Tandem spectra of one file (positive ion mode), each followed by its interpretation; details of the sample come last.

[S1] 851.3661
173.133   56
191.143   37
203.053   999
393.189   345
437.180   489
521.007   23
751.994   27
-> Unassigned. Retention 471 s.

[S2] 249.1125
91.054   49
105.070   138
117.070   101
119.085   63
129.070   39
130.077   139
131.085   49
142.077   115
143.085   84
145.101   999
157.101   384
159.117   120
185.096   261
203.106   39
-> Likely formula C14H16O4 ([M+H]+, ion C14H17O4+). (p = 0.72). Retention 460 s.

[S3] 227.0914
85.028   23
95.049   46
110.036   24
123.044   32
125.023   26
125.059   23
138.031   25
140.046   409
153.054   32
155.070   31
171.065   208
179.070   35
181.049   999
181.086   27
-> Composition C11H15O5+; not identified further. (p = 1.00). Retention 419 s.

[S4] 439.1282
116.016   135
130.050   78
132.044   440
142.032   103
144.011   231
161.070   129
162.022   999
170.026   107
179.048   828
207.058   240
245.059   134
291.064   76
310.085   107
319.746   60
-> Likely formula C18H22N4O7S ([M+H]+, ion C18H23N4O7S+). (p = 0.94). Retention 415 s.

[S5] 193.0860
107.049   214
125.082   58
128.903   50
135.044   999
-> Likely formula C11H12O3 ([M+H]+, ion C11H13O3+). (p = 0.91). Retention 484 s.
Possible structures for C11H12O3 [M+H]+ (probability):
  Helional, CC(C=O)Cc1ccc2c(c1)OCO2 (28%)
  Piperonyl acetone, CC(=O)CCc1ccc2c(c1)OCO2 (6%)
  none of these (66%)

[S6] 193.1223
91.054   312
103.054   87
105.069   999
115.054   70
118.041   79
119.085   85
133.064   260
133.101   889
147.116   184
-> Main product ions: 133.101 C10H13+, 105.069 C8H9+, 91.054 C7H7+. Composition C12H17O2+; not identified further. (p = 1.00). Retention 386 s.

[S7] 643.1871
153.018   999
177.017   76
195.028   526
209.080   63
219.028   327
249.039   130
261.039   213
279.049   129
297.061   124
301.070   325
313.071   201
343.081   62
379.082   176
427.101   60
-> Peaks explained: 301.070 C16H13O6+, 219.028 C11H7O5+, 195.028 C9H7O5+, 153.018 C7H5O4+. Likely formula C28H34O17 ([M+H]+, ion C28H35O17+). (p = 0.92). Retention 458 s.

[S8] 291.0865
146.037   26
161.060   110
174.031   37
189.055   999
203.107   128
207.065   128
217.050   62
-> Main product ions: 207.065 C11H11O4+, 203.107 C13H15O2+, 189.055 C11H9O3+. Composition C15H15O6+; not identified further. (p = 1.00). Retention 497 s.

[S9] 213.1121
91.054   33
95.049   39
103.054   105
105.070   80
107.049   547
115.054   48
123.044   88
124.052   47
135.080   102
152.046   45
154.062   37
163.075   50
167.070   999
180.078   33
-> Likely formula C11H16O4 ([M+H]+, ion C11H17O4+). (p = 0.99). Retention 462 s.

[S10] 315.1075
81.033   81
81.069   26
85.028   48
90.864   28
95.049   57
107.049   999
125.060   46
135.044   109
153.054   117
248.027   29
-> Fragment formulas: 153.054 C8H9O3+, 135.044 C8H7O2+, 107.049 C7H7O+. Likely formula C14H18O8 ([M+H]+, ion C14H19O8+). (p = 0.73). Retention 399 s.

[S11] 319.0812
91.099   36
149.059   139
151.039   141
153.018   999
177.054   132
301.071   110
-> Likely formula C16H14O7 ([M+H]+, ion C16H15O7+). (p = 0.97). Retention 456 s.

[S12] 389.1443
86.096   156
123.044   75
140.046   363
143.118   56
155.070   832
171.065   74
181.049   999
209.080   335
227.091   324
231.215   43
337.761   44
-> Peaks explained: 227.091 C11H15O5+, 209.080 C11H13O4+, 181.049 C9H9O4+, 171.065 C8H11O4+, 155.070 C8H11O3+, 123.044 C7H7O2+. C17H25O10+ fits the precursor and fragments; [M+H]+ of C17H24O10. Structure not assigned. Retention 421 s.

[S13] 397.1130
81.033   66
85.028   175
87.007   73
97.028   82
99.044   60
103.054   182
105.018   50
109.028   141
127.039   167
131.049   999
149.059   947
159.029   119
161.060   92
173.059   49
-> Likely formula C18H20O10 ([M+H]+, ion C18H21O10+). (p = 0.75). Retention 486 s.
Possible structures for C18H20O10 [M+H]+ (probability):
  O=C(O)CC(=O)OCC1OC(OC(=O)C=Cc2ccccc2)C(O)C(O)C1O (in silico) (17%)
  none of these (83%)

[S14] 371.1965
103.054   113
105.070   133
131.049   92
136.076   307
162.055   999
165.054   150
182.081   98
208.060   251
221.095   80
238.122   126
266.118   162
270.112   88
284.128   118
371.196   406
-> Composition C21H27N2O4+; not identified further. (p = 0.99). Retention 489 s.

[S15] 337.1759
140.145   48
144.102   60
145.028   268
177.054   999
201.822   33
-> Likely formula C17H24N2O5 ([M+H]+, ion C17H25N2O5+). (p = 0.99). Retention 409 s.

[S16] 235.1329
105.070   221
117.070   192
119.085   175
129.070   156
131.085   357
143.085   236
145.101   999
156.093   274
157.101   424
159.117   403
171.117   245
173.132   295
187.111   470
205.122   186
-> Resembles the [M+H-H2O]+ spectrum of 10,12-dihydroxy-9-methyl-4,13-dimethylene-6-oxatricyclo[7.4.0.0<3,7>]tridecan- 5-one (C=C1C(=O)OC2CC3(C)C(O)CC(O)C(=C)C3CC12, m/z 247.1329); the precursor differs by -C. That gives C14H19O3+. The formula is firmer than the structure. Retention 469 s.

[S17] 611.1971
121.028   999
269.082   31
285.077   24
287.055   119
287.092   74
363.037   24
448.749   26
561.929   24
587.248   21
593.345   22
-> Assigned ions: 287.055 C15H11O6+, 121.028 C7H5O2+. Composition C28H35O15+; not identified further. (p = 0.98). Retention 425 s.

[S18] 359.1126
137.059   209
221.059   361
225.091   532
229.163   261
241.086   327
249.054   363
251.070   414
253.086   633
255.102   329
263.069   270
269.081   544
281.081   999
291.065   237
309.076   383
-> Likely formula C19H18O7 ([M+H]+, ion C19H19O7+). (p = 0.97). Retention 401 s.

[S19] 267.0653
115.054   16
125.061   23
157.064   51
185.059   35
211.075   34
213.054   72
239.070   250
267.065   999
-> Fragment formulas: 239.070 C15H11O3+, 213.054 C13H9O3+. Composition C16H11O4+; not identified further. (p = 1.00). Retention 447 s.

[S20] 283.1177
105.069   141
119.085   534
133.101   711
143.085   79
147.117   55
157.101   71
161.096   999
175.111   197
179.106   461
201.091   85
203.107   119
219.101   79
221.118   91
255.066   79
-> Composition C14H19O6+; not identified further. (p = 1.00). Retention 447 s.

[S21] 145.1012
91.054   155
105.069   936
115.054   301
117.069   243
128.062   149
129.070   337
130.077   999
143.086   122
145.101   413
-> Main product ions: 129.070 C10H9+, 117.069 C9H9+, 115.054 C9H7+, 105.069 C8H9+, 91.054 C7H7+. Composition C11H13+; not identified further. (p = 1.00). Retention 461 s.

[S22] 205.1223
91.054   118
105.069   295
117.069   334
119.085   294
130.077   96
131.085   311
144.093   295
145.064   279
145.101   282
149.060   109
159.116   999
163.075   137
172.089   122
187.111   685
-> Composition C13H17O2+; not identified further. (p = 1.00) Co-elutes with S16, which gives this ion as a fragment: possibly formed in the source. Retention 470 s.

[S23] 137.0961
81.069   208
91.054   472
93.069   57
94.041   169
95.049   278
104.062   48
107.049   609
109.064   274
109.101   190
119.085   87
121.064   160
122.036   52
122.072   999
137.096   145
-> Composition C9H13O+; not identified further. (p = 1.00). Retention 486 s.

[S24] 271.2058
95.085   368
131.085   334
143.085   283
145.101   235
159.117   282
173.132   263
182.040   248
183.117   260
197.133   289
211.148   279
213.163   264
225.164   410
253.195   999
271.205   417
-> Composition C19H27O+; not identified further. (p = 1.00). Retention 475 s.

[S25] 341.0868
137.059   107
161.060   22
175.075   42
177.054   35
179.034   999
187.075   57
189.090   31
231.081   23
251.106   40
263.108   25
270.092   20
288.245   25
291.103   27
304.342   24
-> Likely formula C15H16O9 ([M+H]+, ion C15H17O9+). (p = 0.98). Retention 408 s.
Possible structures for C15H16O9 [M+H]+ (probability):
  Esculin, O=c1ccc2cc(OC3OC(CO)C(O)C(O)C3O)c(O)cc2o1 (30%)
  Daphnin, O=c1ccc2ccc(OC3OC(CO)C(O)C(O)C3O)c(O)c2o1 (5%)
  Cichoriin, O=c1ccc2cc(O)c(OC3OC(CO)C(O)C(O)C3O)cc2o1 (3%)
  none of these (62%)

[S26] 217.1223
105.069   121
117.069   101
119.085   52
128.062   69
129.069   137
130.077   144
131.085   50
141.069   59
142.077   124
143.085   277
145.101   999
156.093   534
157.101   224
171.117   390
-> Composition C14H17O2+; not identified further. (p = 1.00). Retention 471 s.

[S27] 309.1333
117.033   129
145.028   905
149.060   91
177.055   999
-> Likely formula C16H20O6 ([M+H]+, ion C16H21O6+). (p = 0.97). Retention 486 s.
Possible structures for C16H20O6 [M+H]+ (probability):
  COc1cc(C=CC(=O)OCCCCCC(=O)O)ccc1O (9%)
  COc1cc(C=CC(=O)OC(CC(C)C)C(=O)O)ccc1O (in silico) (5%)
  none of these (86%)

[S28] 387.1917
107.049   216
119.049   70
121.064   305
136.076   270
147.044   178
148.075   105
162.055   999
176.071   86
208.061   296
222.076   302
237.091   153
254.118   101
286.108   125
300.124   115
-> Fragments: 222.076 C11H12NO4+, 208.061 C10H10NO4+, 162.055 C9H8NO2+, 136.076 C8H10NO+, 121.064 C8H9O+, 107.049 C7H7O+. Likely formula C21H27N2O5 ([M]+, ion C21H27N2O5+). Class: Carboxylic acids and derivatives. (p = 0.96). Retention 411 s.
Possible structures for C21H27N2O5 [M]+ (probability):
  C[N+](C)(C)C(Cc1ccc(O)cc1)C(=O)NC(Cc1ccc(O)cc1)C(=O)O (in silico) (22%)
  none of these (78%)

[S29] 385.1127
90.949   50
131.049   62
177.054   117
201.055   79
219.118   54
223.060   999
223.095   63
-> C17H21O10+ fits the precursor and fragments; [M+H]+ of C17H20O10. Structure not assigned. Retention 424 s.

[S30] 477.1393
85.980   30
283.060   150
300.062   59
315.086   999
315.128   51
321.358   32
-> Composition C23H25O11+; not identified further. (p = 0.98). Retention 482 s.

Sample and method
Species: Sorghum bicolor
Instrument: Orbitrap Fusion
Strain: accession PI29
Material: root
Method: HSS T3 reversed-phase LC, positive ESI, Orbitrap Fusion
Data set: Sorghum Root Metabolomics
Keywords: Sorghum, root, plant
MassIVE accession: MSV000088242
